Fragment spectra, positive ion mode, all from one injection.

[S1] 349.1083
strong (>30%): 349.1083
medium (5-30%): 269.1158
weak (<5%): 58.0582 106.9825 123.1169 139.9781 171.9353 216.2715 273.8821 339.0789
Not annotated. Eluted at 248 s.

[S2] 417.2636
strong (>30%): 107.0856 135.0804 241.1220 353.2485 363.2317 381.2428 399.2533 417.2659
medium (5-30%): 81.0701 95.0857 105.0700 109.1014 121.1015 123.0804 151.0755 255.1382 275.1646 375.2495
The ion is C25H37O5+. Estimated probability 1.00. Eluted at 251 s.
Assigned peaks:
417.2659 C25H37O5+ precursor
399.2533 C25H35O4+
381.2428 C25H33O3+
363.2317 C25H31O2+
353.2485 C24H33O2+
275.1646 C17H23O3+
255.1382 C17H19O2+
241.1220 C16H17O2+
151.0755 C9H11O2+
135.0804 C9H11O+
123.0804 C8H11O+
121.1015 C9H13+
109.1014 C8H13+
107.0856 C8H11+
105.0700 C8H9+
95.0857 C7H11+
81.0701 C6H9+

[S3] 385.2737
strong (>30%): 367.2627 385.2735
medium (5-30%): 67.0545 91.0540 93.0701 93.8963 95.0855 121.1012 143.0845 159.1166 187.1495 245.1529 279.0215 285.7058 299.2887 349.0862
The ion is C25H37O3+. Estimated probability 0.97. Eluted at 284 s.
Assigned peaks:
385.2735 C25H37O3+ precursor
367.2627 C25H35O2+
245.1529 C16H21O2+
159.1166 C12H15+
121.1012 C9H13+
95.0855 C7H11+
93.0701 C7H9+
91.0540 C7H7+
67.0545 C5H7+

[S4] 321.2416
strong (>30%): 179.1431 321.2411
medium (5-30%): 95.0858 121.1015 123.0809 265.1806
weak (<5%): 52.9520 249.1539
The ion is C20H33O3+. Estimated probability 1.00. Eluted at 385 s.
Assigned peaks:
321.2411 C20H33O3+ precursor
265.1806 C16H25O3+
179.1431 C12H19O+
123.0809 C8H11O+
121.1015 C9H13+
95.0858 C7H11+

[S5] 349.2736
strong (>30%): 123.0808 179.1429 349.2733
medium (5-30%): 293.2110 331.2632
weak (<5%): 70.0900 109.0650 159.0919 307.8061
The ion is C22H37O3+. Estimated probability 0.99. Eluted at 420 s.
Assigned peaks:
349.2733 C22H37O3+ precursor
331.2632 C22H35O2+
293.2110 C18H29O3+
179.1429 C12H19O+
123.0808 C8H11O+
109.0650 C7H9O+

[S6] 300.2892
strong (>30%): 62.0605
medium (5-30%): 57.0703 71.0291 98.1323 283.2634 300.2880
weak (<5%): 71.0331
Level 3: NAE 16:0 | C18H37NO2 | [M+H]+. Eluted at 435 s.
Assigned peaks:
300.2880 C18H38NO2+ precursor
283.2634 C18H35O2+
62.0605 C2H8NO+
57.0703 C4H9+

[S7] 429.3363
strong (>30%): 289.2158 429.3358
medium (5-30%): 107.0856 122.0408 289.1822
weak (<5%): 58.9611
The ion is C28H45O3+. Estimated probability 0.92. Eluted at 446 s.
Assigned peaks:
429.3358 C28H45O3+ precursor
289.2158 C19H29O2+
107.0856 C8H11+

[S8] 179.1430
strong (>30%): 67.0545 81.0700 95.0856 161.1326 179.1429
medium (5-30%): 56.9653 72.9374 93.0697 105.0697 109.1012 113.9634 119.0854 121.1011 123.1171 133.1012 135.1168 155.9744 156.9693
The ion is C12H19O+. Estimated probability 1.00. Eluted at 473 s.
Assigned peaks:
179.1429 C12H19O+ precursor
161.1326 C12H17+
135.1168 C10H15+
133.1012 C10H13+
123.1171 C9H15+
121.1011 C9H13+
119.0854 C9H11+
109.1012 C8H13+
105.0697 C8H9+
95.0856 C7H11+
93.0697 C7H9+
81.0700 C6H9+
67.0545 C5H7+

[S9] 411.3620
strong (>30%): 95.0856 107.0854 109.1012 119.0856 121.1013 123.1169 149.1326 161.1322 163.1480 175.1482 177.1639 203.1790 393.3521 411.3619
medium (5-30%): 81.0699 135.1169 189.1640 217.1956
Level 3: related to the [M+H-H2O]+ ion of Beta-Boswellic acid, CC1CCC2(C)CCC3(C)C(=CCC4C5(C)CCC(O)C(C)(C(=O)O)C5CCC43C)C2C1C, with -CO (-27.9949 Da). Ion formula C29H47O+. The scaffold is a hypothesis. Eluted at 474 s.
Assigned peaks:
411.3619 C29H47O+ precursor
217.1956 C16H25+
203.1790 C15H23+
189.1640 C14H21+
177.1639 C13H21+
175.1482 C13H19+
163.1480 C12H19+
161.1322 C12H17+
149.1326 C11H17+
135.1169 C10H15+
123.1169 C9H15+
121.1013 C9H13+
119.0856 C9H11+
109.1012 C8H13+
107.0854 C8H11+
95.0856 C7H11+
81.0699 C6H9+

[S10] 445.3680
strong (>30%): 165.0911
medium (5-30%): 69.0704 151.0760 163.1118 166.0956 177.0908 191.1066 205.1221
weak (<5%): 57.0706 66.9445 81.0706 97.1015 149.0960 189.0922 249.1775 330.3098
C29H49O3+; most likely C29H48O3 as [M+H]+. No structure assigned. Estimated probability 0.86. Eluted at 491 s.
Assigned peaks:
205.1221 C13H17O2+
191.1066 C12H15O2+
177.0908 C11H13O2+
165.0911 C10H13O2+
163.1118 C11H15O+
151.0760 C9H11O2+
69.0704 C5H9+
Possible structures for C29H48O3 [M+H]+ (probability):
Cc1c(C)c2c(c(C)c1O)CCC(C)(CCCC(C)CCCC(C)CCCC(C)C=O)O2 (in silico): 0.09
Cc1c(C)c2c(c(C)c1O)CCC(C)(CCCC(C)CCCC(C)CCCC1(C)CO1)O2 (in silico): 0.04
Cc1c(C)c2c(c(C)c1O)CC(=O)C(C)(CCCC(C)CCCC(C)CCCC(C)C)O2: 0.03
not listed: 0.84

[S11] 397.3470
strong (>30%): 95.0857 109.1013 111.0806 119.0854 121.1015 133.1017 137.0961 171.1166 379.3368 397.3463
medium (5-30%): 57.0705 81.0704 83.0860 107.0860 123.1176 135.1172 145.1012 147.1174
The ion is C28H45O+. Estimated probability 1.00. Eluted at 524 s.
Assigned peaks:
397.3463 C28H45O+ precursor
379.3368 C28H43+
171.1166 C13H15+
147.1174 C11H15+
145.1012 C11H13+
137.0961 C9H13O+
135.1172 C10H15+
133.1017 C10H13+
123.1176 C9H15+
121.1015 C9H13+
119.0854 C9H11+
111.0806 C7H11O+
109.1013 C8H13+
107.0860 C8H11+
95.0857 C7H11+
83.0860 C6H11+
81.0704 C6H9+
57.0705 C4H9+

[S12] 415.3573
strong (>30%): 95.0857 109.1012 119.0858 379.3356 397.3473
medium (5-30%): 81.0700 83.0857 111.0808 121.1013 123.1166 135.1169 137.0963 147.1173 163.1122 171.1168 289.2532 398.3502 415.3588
C28H47O2+; most likely C28H46O2 as [M+H]+. No structure assigned. Likely class: Steroids and steroid derivatives. Estimated probability 0.87. Eluted at 524 s.
Assigned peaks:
415.3588 C28H47O2+ precursor
397.3473 C28H45O+
379.3356 C28H43+
289.2532 C20H33O+
171.1168 C13H15+
163.1122 C11H15O+
147.1173 C11H15+
137.0963 C9H13O+
135.1169 C10H15+
123.1166 C9H15+
121.1013 C9H13+
119.0858 C9H11+
111.0808 C7H11O+
109.1012 C8H13+
95.0857 C7H11+
83.0857 C6H11+
81.0700 C6H9+

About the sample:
Organism or sample type: Rattus norvegicus
Mass spectrometer: Q Exactive
Preparation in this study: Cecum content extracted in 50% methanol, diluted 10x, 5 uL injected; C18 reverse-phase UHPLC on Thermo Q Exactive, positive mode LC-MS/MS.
Sample metadata: material: cecum; extract: 50% MeOH; setting: site NY; method: C18 reverse phase, positive mode, Q Exactive
Data set: CMI - SEED - Cecum Metabolomics
